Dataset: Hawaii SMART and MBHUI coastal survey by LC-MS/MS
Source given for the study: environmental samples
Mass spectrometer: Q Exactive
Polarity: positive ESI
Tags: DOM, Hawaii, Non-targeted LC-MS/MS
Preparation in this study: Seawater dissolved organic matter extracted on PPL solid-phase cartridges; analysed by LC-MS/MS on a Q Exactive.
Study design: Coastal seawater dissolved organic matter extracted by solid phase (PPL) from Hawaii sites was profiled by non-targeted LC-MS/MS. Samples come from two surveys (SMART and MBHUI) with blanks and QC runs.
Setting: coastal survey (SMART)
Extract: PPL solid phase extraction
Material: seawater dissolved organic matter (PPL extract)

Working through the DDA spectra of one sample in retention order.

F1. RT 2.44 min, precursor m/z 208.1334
84.960 35
87.044 2
91.055 79 C7H7+
102.971 7
116.071 10 C5H10NO2+ (loss of C7H8)
120.981 4
125.986 6
138.055 3
143.997 12
146.060 9 C9H8NO+ (loss of C3H10O)
148.112 3
162.055 5
162.091 9 C10H12NO+ (loss of C2H6O)
162.128 5 C11H16N+ (loss of CH2O2)
164.070 6 C9H10NO2+ (loss of C3H8)
166.086 4
180.065 2
180.102 4 C10H14NO2+ (loss of C2H4)
190.050 5
190.086 20
190.122 11 C12H16NO+ (loss of H2O)
208.133 100 C12H18NO2+ (precursor)
Interpretation: Composition C12H18NO2+; not identified further.

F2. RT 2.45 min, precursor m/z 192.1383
91.055 3 C7H7+
100.076 3 C5H10NO+ (loss of C7H8)
109.065 3 C7H9O+ (loss of C5H9N)
119.049 63 C8H7O+ (loss of C4H11N)
133.065 2
146.060 3
146.096 2
150.091 2
164.070 3
174.054 3
174.091 6
174.128 2
192.138 100 C12H18NO+ (precursor)
Interpretation: Composition C12H18NO+; not identified further. Class: Benzene and substituted derivatives.

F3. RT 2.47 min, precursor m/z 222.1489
87.045 3 C4H7O2+
91.055 39 C7H7+
107.086 2 C8H11+
116.071 2 C5H10NO2+
130.086 8 C6H12NO2+ (loss of C7H8)
136.112 3 C9H14N+ (loss of C4H6O2)
149.120 2
176.106 4
194.045 1
194.081 2
194.117 2 C11H16NO2+ (loss of C2H4)
204.065 3
204.102 6
204.138 2 C13H18NO+ (loss of H2O)
222.149 100 C13H20NO2+ (precursor)
Interpretation: Composition C13H20NO2+; not identified further.

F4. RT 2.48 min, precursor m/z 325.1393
81.034 9 C5H5O+
105.070 5 C8H9+
113.060 5 C6H9O2+
119.086 6 C9H11+
124.076 6 C7H10NO+
131.086 5 C10H11+
140.071 5 C7H10NO2+
171.080 5 C12H11O+
173.096 6 C12H13O+
175.075 5 C11H11O2+
175.112 6 C12H15O+
191.070 5 C11H11O3+
201.091 5
219.101 5
220.098 6 C12H14NO3+
261.123 9
262.108 7 C14H16NO4+ (loss of CH5NO2)
265.117 7
279.096 6
279.134 16 C14H19N2O4+ (loss of CH2O2)
281.150 5 C14H21N2O4+ (loss of CO2)
289.117 8
290.104 7 C15H16NO5+ (loss of H2O + NH3)
307.091 11
307.129 53 C15H19N2O5+ (loss of H2O)
307.167 6
308.111 17
325.140 100 C15H21N2O6+ (precursor)
Interpretation: Composition C15H21N2O6+; not identified further.

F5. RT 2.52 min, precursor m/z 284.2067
87.045 28 C4H7O2+
89.060 54 C4H9O2+
103.039 100 C4H7O3+
103.076 33 C5H11O2+
107.071 5 C4H11O3+
119.071 14 C5H11O3+
133.086 42 C6H13O3+
135.102 5 C6H15O3+
147.065 15 C6H11O4+
151.096 4 C6H15O4+
163.097 5
177.112 8
191.091 12
195.123 3
221.102 42
239.149 77 C10H23O6+ (loss of C2H7N)
266.101 4
267.108 7
Interpretation: Likely formula C12H26O6 ([M+NH4]+, ion C12H30NO6+).

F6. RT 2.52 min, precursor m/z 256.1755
89.060 100 C4H9O2+
133.086 66 C6H13O3+
151.097 6 C6H15O4+
177.112 8 C8H17O4+ (loss of C2H9NO2)
195.123 4
238.070 3
239.149 71 C10H23O6+ (loss of NH3)
Interpretation: C10H22O6, seen as [M+NH4]+; assigned to pentaethylene glycol, OCCOCCOCCOCCOCCO. Class: Organooxygen compounds.
Chance of each structure for C10H22O6 [M+NH4]+: 0.91 pentaethylene glycol, OCCOCCOCCOCCOCCO | 0.09 other

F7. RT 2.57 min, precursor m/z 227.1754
79.055 3 C6H7+
81.070 1 C6H9+
91.055 2 C7H7+
93.070 2 C7H9+
95.050 2 C6H7O+
95.086 1 C7H11+
96.081 24 C6H10N+
97.065 2 C6H9O+
107.086 1 C8H11+
109.065 2 C7H9O+
111.044 2 C6H7O2+
113.108 4 C6H13N2+
114.092 14 C6H12NO+
121.065 3 C8H9O+
126.055 3 C6H8NO2+
135.081 2 C9H11O+ (loss of C3H12N2O)
149.060 3
163.076 3
167.070 5
168.102 1 C9H14NO2+ (loss of C3H9N)
177.055 2
181.086 3
191.070 1
195.065 3
209.081 2
209.129 2
209.165 21 C12H21N2O+ (loss of H2O)
227.175 100 C12H23N2O2+ (precursor)
Interpretation: Composition C12H23N2O2+; not identified further.

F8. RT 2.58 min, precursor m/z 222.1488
87.045 4 C4H7O2+
91.055 54 C7H7+
116.071 2
130.086 11 C6H12NO2+ (loss of C7H8)
136.112 2 C9H14N+ (loss of C4H6O2)
149.120 2
176.107 6 C11H14NO+ (loss of C2H6O)
204.067 2
204.102 8
204.137 2
222.149 100 C13H20NO2+ (precursor)
Interpretation: Composition C13H20NO2+; not identified further.

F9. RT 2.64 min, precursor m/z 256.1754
89.060 100 C4H9O2+
133.086 68 C6H13O3+
151.097 7 C6H15O4+
177.112 9 C8H17O4+ (loss of C2H9NO2)
195.123 4 C8H19O5+ (loss of C2H7NO)
239.149 66 C10H23O6+ (loss of NH3)
Interpretation: C10H22O6, seen as [M+NH4]+; assigned to pentaethylene glycol, OCCOCCOCCOCCOCCO. Class: Organooxygen compounds.
Chance of each structure for C10H22O6 [M+NH4]+: 0.91 pentaethylene glycol, OCCOCCOCCOCCOCCO | 0.09 other

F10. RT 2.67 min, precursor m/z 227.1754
79.055 2 C6H7+
93.070 1 C7H9+
95.050 1 C6H7O+
96.081 22 C6H10N+
97.065 1 C6H9O+
113.108 4 C6H13N2+
114.092 15 C6H12NO+
115.076 1 C6H11O2+
121.065 1 C8H9O+
135.080 1 C9H11O+ (loss of C3H12N2O)
149.060 1
163.075 1
167.070 1
177.055 1
181.086 1
191.069 1
195.065 2
209.078 1
209.165 21 C12H21N2O+ (loss of H2O)
227.175 100 C12H23N2O2+ (precursor)
Interpretation: Composition C12H23N2O2+; not identified further.

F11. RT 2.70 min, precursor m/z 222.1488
87.045 4 C4H7O2+
91.055 62 C7H7+
130.086 13 C6H12NO2+ (loss of C7H8)
136.112 3 C9H14N+ (loss of C4H6O2)
176.107 7 C11H14NO+ (loss of C2H6O)
204.065 2
204.102 10
204.138 2
222.149 100 C13H20NO2+ (precursor)
Interpretation: Composition C13H20NO2+; not identified further.

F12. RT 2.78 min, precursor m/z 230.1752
81.070 1
82.065 1
84.045 2
86.097 2
95.086 1
114.066 3
116.071 2 C5H10NO2+
117.075 2
138.091 1
156.102 1
167.070 1
184.097 2
194.154 13 C12H20NO+ (loss of 2 H2O)
212.092 3
212.129 1
212.165 40 C12H22NO2+ (loss of H2O)
230.174 100 C12H24NO3+ (precursor)
Interpretation: Likely formula C12H23NO3 ([M+H]+, ion C12H24NO3+).

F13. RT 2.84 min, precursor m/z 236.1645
86.097 1 C5H12N+
91.055 17 C7H7+
101.060 2 C5H9O2+
120.081 1 C8H10N+
121.076 2
136.112 1 C9H14N+
144.102 4 C7H14NO2+ (loss of C7H8)
148.112 1 C10H14N+ (loss of C4H8O2)
162.055 1
162.091 1
163.136 2 C11H17N+•
172.112 1 C12H14N+ (loss of C2H8O2)
174.129 1 C12H16N+ (loss of C2H6O2)
176.107 1 C11H14NO+ (loss of C3H8O)
178.088 1
190.049 1
190.087 2
190.122 3 C12H16NO+ (loss of C2H6O)
190.158 1
192.102 1 C11H14NO2+ (loss of C3H8)
200.107 1
208.061 7
218.044 1
218.082 4
218.100 1
218.118 4
218.153 2
236.165 100 C14H22NO2+ (precursor)
Interpretation: Composition C14H22NO2+; not identified further.
Chance of each structure for C14H21NO2 [M+H]+: 0.18 5-(1-phenylpropan-2-ylamino)pentanoic acid, CC(Cc1ccccc1)NCCCCC(=O)O | 0.04 3-methyl-2-(1-phenylpropan-2-ylamino)butanoic acid, CC(Cc1ccccc1)NC(C(=O)O)C(C)C | 0.78 other

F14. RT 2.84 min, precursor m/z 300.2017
87.045 4
89.060 100 C4H9O2+
133.086 60 C6H13O3+
177.112 15
195.123 4 C8H19O5+
239.149 3
265.108 4
282.099 4
283.175 46 C12H27O7+ (loss of NH3)
Interpretation: C12H26O7, seen as [M+NH4]+; assigned to Hexaethylene glycol, OCCOCCOCCOCCOCCOCCO. Class: Organooxygen compounds.
Chance of each structure for C12H26O7 [M+NH4]+: 0.95 Hexaethylene glycol, OCCOCCOCCOCCOCCOCCO | 0.05 other

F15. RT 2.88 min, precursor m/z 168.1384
80.050 1 C5H6N+ (loss of C5H12O)
81.070 1 C6H9+ (loss of C4H9NO)
84.045 1 C4H6NO+ (loss of C6H12)
84.960 2
94.066 1 C6H8N+ (loss of C4H10O)
95.086 1 C7H11+ (loss of C3H7NO)
98.061 1 C5H8NO+ (loss of C5H10)
105.070 1 C8H9+ (loss of C2H9NO)
108.045 1
108.081 1 C7H10N+ (loss of C3H8O)
110.061 1 C6H8NO+ (loss of C4H10)
112.076 3 C6H10NO+ (loss of C4H8)
122.060 1
122.097 2 C8H12N+ (loss of C2H6O)
123.081 1 C8H11O+ (loss of C2H7N)
123.105 7
124.076 1 C7H10NO+ (loss of C3H8)
126.055 5
126.091 1 C7H12NO+ (loss of C3H6)
136.112 9 C9H14N+ (loss of CH4O)
138.055 1
140.071 1
150.055 2
150.091 3
150.128 9 C10H16N+ (loss of H2O)
151.076 1
151.136 10
168.138 100 C10H18NO+ (precursor)
Interpretation: Composition C10H18NO+; not identified further.

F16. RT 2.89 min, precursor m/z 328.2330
87.045 14 C4H7O2+
89.060 96 C4H9O2+
99.045 8 C5H7O2+
103.039 77 C4H7O3+
103.076 14 C5H11O2+
114.092 9
133.086 74 C6H13O3+
135.102 13 C6H15O3+
149.117 13 C7H17O3+
177.113 16 C8H17O4+
219.101 6
236.092 6
239.149 8 C10H23O6+ (loss of C4H11NO)
247.060 6
247.096 7
264.089 9
264.123 7
265.104 6
265.128 13
268.154 6
275.091 8
283.175 100 C12H27O7+ (loss of C2H7N)
292.119 12
293.067 6
293.104 13
310.093 14
310.131 22
311.117 12
Interpretation: Likely formula C14H30O7 ([M+NH4]+, ion C14H34NO7+). Class: Organooxygen compounds.

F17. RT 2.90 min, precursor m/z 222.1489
87.045 1 C4H7O2+
91.055 19 C7H7+
107.086 1 C8H11+
116.071 1 C5H10NO2+
122.097 1
130.087 4 C6H12NO2+ (loss of C7H8)
133.101 1 C10H13+ (loss of C3H7NO2)
134.096 1 C9H12N+ (loss of C4H8O2)
136.112 1 C9H14N+ (loss of C4H6O2)
145.101 1
147.068 1
148.076 1 C9H10NO+ (loss of C4H10O)
148.112 1 C10H14N+ (loss of C3H6O2)
149.120 4 C10H15N+•
160.043 2
162.128 1
163.136 1
176.070 1
176.107 6 C11H14NO+ (loss of C2H6O)
176.144 1 C12H18N+ (loss of CH2O2)
178.086 2
190.049 1
194.081 1
194.118 1 C11H16NO2+ (loss of C2H4)
204.064 2
204.102 9
204.138 3 C13H18NO+ (loss of H2O)
222.149 100 C13H20NO2+ (precursor)
Interpretation: Composition C13H20NO2+; not identified further.

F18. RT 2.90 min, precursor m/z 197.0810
79.055 6 C6H7+
81.034 100 C5H5O+
81.070 7 C6H9+
91.055 6 C7H7+
93.071 5 C7H9+
95.050 9 C6H7O+
95.086 5 C7H11+
99.045 30 C5H7O2+ (loss of C5H6O2)
105.070 9 C8H9+ (loss of C2H4O4)
107.086 13 C8H11+ (loss of C2H2O4)
109.065 12 C7H9O+ (loss of C3H4O3)
112.076 5
123.081 9 C8H11O+ (loss of C2H2O3)
133.065 7 C9H9O+ (loss of CH2O2 + H2O)
133.101 10
135.081 5 C9H11O+ (loss of CH2O3)
135.117 5
137.060 14 C8H9O2+ (loss of C2H4O2)
137.097 5
141.055 5 C7H9O3+ (loss of C3H4O)
151.076 19 C9H11O2+ (loss of CH2O2)
151.112 6
152.108 5
161.097 5
179.069 8
179.083 5
179.105 15
197.081 15 C10H13O4+ (precursor)
Interpretation: Composition C10H13O4+; not identified further.

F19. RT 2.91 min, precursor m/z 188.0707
83.050 4 C5H7O+
84.045 17 C4H6NO+
96.081 4
100.040 4
100.076 5
110.060 4
111.044 5 C6H7O2+ (loss of C5H3N)
118.065 29 C8H8N+ (loss of C3H2O2)
124.113 5
126.055 8
128.071 11
142.050 4
142.066 3
142.086 17
143.073 4
144.081 20 C10H10N+ (loss of CO2)
146.060 100 C9H8NO+ (loss of C2H2O)
146.081 8
152.143 90
160.076 4
170.060 9 C11H8NO+ (loss of H2O)
170.082 6
170.154 4
188.071 51 C11H10NO2+ (precursor)
Interpretation: Composition C11H10NO2+; not identified further.

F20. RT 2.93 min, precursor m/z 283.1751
89.060 100 C4H9O2+
133.086 46 C6H13O3+
177.112 8 C8H17O4+
265.116 4
283.172 17
Interpretation: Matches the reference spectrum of Hexaethylene glycol. Formula C12H26O7, ion [M+H]+, structure OCCOCCOCCOCCOCCOCCO. Compound class: Organic oxygen compounds / Organooxygen compounds. Co-elutes with F16, which gives this ion as a fragment: possibly formed in the source.
